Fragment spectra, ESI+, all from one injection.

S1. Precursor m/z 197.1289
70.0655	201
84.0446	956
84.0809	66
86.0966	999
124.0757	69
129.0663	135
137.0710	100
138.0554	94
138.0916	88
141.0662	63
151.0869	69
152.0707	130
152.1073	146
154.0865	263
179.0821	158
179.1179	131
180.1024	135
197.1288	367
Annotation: Composition C10H17N2O2+; not identified further. It comes off at 1.5 min.
Fragment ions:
  197.1288: C10H17N2O2+ precursor
  180.1024: C10H14NO2+ (loss of NH3)
  179.1179: C10H15N2O+ (loss of H2O)
  154.0865: C8H12NO2+ (loss of C2H5N)
  152.1073: C9H14NO+ (loss of CH3NO)
  152.0707: C8H10NO2+ (loss of C2H7N)
  151.0869: C8H11N2O+ (loss of C2H6O)
  141.0662: C6H9N2O2+ (loss of C4H8)
  138.0916: C8H12NO+ (loss of C2H5NO)
  138.0554: C7H8NO2+ (loss of C3H9N)
  137.0710: C7H9N2O+ (loss of C3H8O)
  129.0663: C5H9N2O2+ (loss of C5H8)
  124.0757: C7H10NO+ (loss of C3H7NO)
  86.0966: C5H12N+
  84.0809: C5H10N+
  84.0446: C4H6NO+
  70.0655: C4H8N+

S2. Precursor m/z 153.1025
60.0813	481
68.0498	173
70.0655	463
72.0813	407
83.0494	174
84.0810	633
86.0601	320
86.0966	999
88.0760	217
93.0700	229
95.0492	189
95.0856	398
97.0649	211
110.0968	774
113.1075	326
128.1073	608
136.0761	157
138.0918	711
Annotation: Composition C8H13N2O+; not identified further. It comes off at 1.5 min.
Fragment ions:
  136.0761: C8H10NO+ (loss of NH3)
  110.0968: C7H12N+ (loss of HNCO)
  97.0649: C6H9O+ (loss of C2H4N2)
  95.0856: C7H11+ (loss of CH2N2O)
  95.0492: C6H7O+ (loss of C2H6N2)
  93.0700: C7H9+ (loss of CH4N2O)
  88.0760: C4H10NO+ (loss of C4H3N)
  86.0966: C5H12N+ (loss of C3HNO)
  86.0601: C4H8NO+ (loss of C4H5N)
  84.0810: C5H10N+ (loss of C3H3NO)
  83.0494: C5H7O+ (loss of C3H6N2)
  72.0813: C4H10N+ (loss of C4H3NO)
  70.0655: C4H8N+ (loss of C4H5NO)
  68.0498: C4H6N+ (loss of C4H7NO)
  60.0813: C3H10N+ (loss of C5H3NO)

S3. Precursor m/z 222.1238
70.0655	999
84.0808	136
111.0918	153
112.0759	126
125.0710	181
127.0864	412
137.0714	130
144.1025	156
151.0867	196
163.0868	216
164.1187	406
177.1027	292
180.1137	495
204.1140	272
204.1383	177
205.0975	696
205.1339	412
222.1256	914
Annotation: Composition C11H16N3O2+; not identified further. It comes off at 1.5 min.
Fragment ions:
  222.1256: C11H16N3O2+ precursor
  205.0975: C11H13N2O2+ (loss of NH3)
  204.1140: C11H14N3O+ (loss of H2O)
  180.1137: C9H14N3O+ (loss of C2H2O)
  177.1027: C10H13N2O+ (loss of CH3NO)
  164.1187: C9H14N3+ (loss of C2H2O2)
  163.0868: C9H11N2O+ (loss of C2H5NO)
  151.0867: C8H11N2O+ (loss of C3H5NO)
  144.1025: C7H14NO2+ (loss of C4H2N2)
  137.0714: C7H9N2O+ (loss of C4H7NO)
  127.0864: C6H11N2O+ (loss of C5H5NO)
  125.0710: C6H9N2O+ (loss of C5H7NO)
  112.0759: C6H10NO+
  111.0918: C6H11N2+
  84.0808: C5H10N+
  70.0655: C4H8N+

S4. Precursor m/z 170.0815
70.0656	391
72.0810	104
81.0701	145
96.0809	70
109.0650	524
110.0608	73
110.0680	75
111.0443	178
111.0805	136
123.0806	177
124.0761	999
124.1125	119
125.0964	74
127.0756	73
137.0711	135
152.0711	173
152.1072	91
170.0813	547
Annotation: Likely formula C8H11NO3 ([M+H]+, ion C8H12NO3+). It comes off at 1.5 min.
Fragment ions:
  170.0813: C8H12NO3+ precursor
  152.0711: C8H10NO2+ (loss of H2O)
  127.0756: C7H11O2+ (loss of HNCO)
  124.0761: C7H10NO+ (loss of CH2O2)
  111.0805: C7H11O+ (loss of CHNO2)
  111.0443: C6H7O2+ (loss of C2H5NO)
  110.0608: C6H8NO+ (loss of C2H4O2)
  109.0650: C7H9O+ (loss of CH3NO2)
  96.0809: C6H10N+ (loss of C2H2O3)
  81.0701: C6H9+ (loss of C2H3NO3)
  72.0810: C4H10N+ (loss of C4H2O3)
  70.0656: C4H8N+

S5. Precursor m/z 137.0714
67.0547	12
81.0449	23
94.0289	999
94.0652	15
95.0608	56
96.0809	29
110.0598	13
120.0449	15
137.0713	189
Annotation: Composition C7H9N2O+; not identified further. It comes off at 1.5 min.
Fragment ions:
  137.0713: C7H9N2O+ precursor
  95.0608: C5H7N2+ (loss of C2H2O)
  94.0289: C5H4NO+ (loss of C2H5N)

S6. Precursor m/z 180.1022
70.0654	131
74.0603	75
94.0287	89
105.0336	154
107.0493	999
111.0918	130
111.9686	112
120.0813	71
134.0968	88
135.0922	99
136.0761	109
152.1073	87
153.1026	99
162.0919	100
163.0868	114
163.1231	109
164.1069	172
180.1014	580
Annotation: Composition C10H14NO2+; not identified further. It comes off at 1.5 min.
Fragment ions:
  180.1014: C10H14NO2+ precursor
  162.0919: C10H12NO+ (loss of H2O)
  152.1073: C9H14NO+ (loss of CO)
  136.0761: C8H10NO+ (loss of C2H4O)
  134.0968: C9H12N+ (loss of CH2O2)
  120.0813: C8H10N+ (loss of C2H4O2)
  107.0493: C7H7O+ (loss of C3H7NO)
  105.0336: C7H5O+ (loss of C3H9NO)
  94.0287: C5H4NO+ (loss of C5H10O)
  74.0603: C3H8NO+
  70.0654: C4H8N+

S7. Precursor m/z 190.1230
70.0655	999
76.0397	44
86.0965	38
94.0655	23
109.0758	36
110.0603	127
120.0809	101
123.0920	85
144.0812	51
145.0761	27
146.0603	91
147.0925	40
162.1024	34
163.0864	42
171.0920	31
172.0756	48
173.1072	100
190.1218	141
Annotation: Composition C12H16NO+; not identified further. It comes off at 1.5 min.
Fragment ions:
  190.1218: C12H16NO+ precursor
  146.0603: C9H8NO+ (loss of C3H8)
  144.0812: C10H10N+ (loss of C2H6O)
  120.0809: C8H10N+ (loss of C4H6O)
  110.0603: C6H8NO+ (loss of C6H8)
  70.0655: C4H8N+

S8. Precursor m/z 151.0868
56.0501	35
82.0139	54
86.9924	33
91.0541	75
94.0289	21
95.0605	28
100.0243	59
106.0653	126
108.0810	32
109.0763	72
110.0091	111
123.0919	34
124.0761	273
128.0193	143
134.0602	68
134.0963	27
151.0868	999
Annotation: Composition C8H11N2O+; not identified further. It comes off at 1.6 min.
Fragment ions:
  151.0868: C8H11N2O+ precursor
  134.0602: C8H8NO+ (loss of NH3)
  124.0761: C7H10NO+ (loss of HCN)
  123.0919: C7H11N2+ (loss of CO)
  109.0763: C6H9N2+ (loss of C2H2O)
  108.0810: C7H10N+ (loss of HNCO)
  106.0653: C7H8N+ (loss of CH3NO)
  95.0605: C5H7N2+ (loss of C3H4O)
  94.0289: C5H4NO+ (loss of C3H7N)
  91.0541: C7H7+ (loss of CH4N2O)
  56.0501: C3H6N+ (loss of C5H5NO)

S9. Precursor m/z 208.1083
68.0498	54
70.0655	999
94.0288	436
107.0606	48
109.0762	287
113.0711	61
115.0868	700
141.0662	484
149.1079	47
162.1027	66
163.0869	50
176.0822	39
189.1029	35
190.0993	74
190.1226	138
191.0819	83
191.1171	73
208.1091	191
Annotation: Likely formula C10H13N3O2 ([M+H]+, ion C10H14N3O2+). It comes off at 1.6 min.
Fragment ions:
  208.1091: C10H14N3O2+ precursor
  191.0819: C10H11N2O2+ (loss of NH3)
  163.0869: C9H11N2O+ (loss of CH3NO)
  162.1027: C9H12N3+ (loss of CH2O2)
  149.1079: C9H13N2+ (loss of CHNO2)
  141.0662: C6H9N2O2+ (loss of C4H5N)
  115.0868: C5H11N2O+ (loss of C5H3NO)
  113.0711: C5H9N2O+ (loss of C5H5NO)
  109.0762: C6H9N2+ (loss of C4H5NO2)
  107.0606: C6H7N2+
  94.0288: C5H4NO+
  70.0655: C4H8N+
  68.0498: C4H6N+
Possible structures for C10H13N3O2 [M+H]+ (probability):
  N-(2-oxopiperidin-3-yl)-1H-pyrrole-2-carboxamide, O=C(NC1CCCNC1=O)c1ccc[nH]1: 35%
  1-(1H-pyrrole-2-carbonyl)pyrrolidine-2-carboxamide, NC(=O)C1CCCN1C(=O)c1ccc[nH]1: 7%
  other: 58%

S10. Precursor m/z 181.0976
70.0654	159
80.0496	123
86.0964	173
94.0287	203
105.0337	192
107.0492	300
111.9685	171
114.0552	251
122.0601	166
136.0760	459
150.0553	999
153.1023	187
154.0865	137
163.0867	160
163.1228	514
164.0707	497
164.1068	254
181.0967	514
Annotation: Composition C9H13N2O2+; not identified further. It comes off at 1.6 min.
Fragment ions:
  181.0967: C9H13N2O2+ precursor
  164.0707: C9H10NO2+ (loss of NH3)
  163.0867: C9H11N2O+ (loss of H2O)
  154.0865: C8H12NO2+ (loss of HCN)
  153.1023: C8H13N2O+ (loss of CO)
  150.0553: C8H8NO2+ (loss of CH5N)
  136.0760: C8H10NO+ (loss of CH3NO)
  122.0601: C7H8NO+ (loss of C2H5NO)
  114.0552: C5H8NO2+ (loss of C4H5N)
  107.0492: C7H7O+ (loss of C2H6N2O)
  105.0337: C7H5O+ (loss of C2H8N2O)
  94.0287: C5H4NO+ (loss of C4H9NO)
  80.0496: C5H6N+
  70.0654: C4H8N+

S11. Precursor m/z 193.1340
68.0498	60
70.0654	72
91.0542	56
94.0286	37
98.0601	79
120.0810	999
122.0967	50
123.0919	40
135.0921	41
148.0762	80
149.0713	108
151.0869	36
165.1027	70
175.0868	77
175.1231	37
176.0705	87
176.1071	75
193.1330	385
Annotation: Composition C11H17N2O+; not identified further. It comes off at 1.6 min.
Fragment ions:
  193.1330: C11H17N2O+ precursor
  176.1071: C11H14NO+ (loss of NH3)
  165.1027: C9H13N2O+ (loss of C2H4)
  149.0713: C8H9N2O+ (loss of C3H8)
  148.0762: C9H10NO+ (loss of C2H7N)
  135.0921: C8H11N2+ (loss of C3H6O)
  123.0919: C7H11N2+ (loss of C4H6O)
  122.0967: C8H12N+ (loss of C3H5NO)
  120.0810: C8H10N+ (loss of C3H7NO)
  98.0601: C5H8NO+ (loss of C6H9N)
  91.0542: C7H7+
  70.0654: C4H8N+
  68.0498: C4H6N+

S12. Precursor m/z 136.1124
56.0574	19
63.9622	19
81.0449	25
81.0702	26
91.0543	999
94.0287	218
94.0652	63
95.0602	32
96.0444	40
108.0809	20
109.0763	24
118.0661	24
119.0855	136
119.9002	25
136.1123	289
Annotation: Composition C9H14N+; not identified further. It comes off at 1.6 min.
Fragment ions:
  136.1123: C9H14N+ precursor
  119.0855: C9H11+ (loss of NH3)
  94.0652: C6H8N+ (loss of C3H6)
  91.0543: C7H7+ (loss of C2H7N)

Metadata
Organism: Homo sapiens
MS platform: Q Exactive
Sample: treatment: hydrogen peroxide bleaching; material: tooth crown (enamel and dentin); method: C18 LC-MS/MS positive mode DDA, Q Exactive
Study: phase 3 300 human teeth samples
Accession: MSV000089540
